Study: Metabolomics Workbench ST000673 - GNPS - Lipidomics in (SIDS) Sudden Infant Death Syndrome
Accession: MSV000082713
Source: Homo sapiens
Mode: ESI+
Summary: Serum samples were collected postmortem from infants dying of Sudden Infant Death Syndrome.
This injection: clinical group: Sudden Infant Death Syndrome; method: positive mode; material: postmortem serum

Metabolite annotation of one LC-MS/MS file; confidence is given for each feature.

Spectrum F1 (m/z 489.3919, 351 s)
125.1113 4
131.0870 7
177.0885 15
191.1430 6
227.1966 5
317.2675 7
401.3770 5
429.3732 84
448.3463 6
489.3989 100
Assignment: No annotation.

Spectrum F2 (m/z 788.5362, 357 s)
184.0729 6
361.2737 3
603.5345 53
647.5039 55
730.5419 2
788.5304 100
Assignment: Unassigned.

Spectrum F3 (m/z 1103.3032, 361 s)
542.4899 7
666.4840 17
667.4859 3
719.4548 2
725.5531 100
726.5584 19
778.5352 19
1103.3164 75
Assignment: No annotation.

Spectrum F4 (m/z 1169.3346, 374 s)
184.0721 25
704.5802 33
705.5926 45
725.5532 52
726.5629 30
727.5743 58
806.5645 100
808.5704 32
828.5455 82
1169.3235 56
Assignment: No annotation.

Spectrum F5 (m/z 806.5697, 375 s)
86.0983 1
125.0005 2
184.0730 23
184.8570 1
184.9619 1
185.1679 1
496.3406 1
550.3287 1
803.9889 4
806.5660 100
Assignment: [M+H]+ of PC 38:6, C46H80NO8P (rule-based lipid annotation). Co-elutes with F4, which gives this ion as a fragment: possibly formed in the source.

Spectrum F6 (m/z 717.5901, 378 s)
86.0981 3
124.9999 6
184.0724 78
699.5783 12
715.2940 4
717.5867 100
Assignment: Level 3: SM 35:1;O2 | C40H81N2O6P | [M+H]+.

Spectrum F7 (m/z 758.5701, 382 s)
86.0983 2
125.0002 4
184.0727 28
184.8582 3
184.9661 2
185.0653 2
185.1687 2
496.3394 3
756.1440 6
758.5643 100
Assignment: phosphatidylcholine; PC 34:2; C42H80NO8P; [M+H]+.

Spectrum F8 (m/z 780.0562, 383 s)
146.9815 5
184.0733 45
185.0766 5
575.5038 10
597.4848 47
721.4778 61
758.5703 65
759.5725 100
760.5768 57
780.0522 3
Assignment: No confident match or formula.

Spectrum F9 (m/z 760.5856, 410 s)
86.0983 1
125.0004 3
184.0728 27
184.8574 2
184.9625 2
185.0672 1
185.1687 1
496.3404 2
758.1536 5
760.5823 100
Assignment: Level 3: PC 34:1 | C42H82NO8P | [M+H]+.
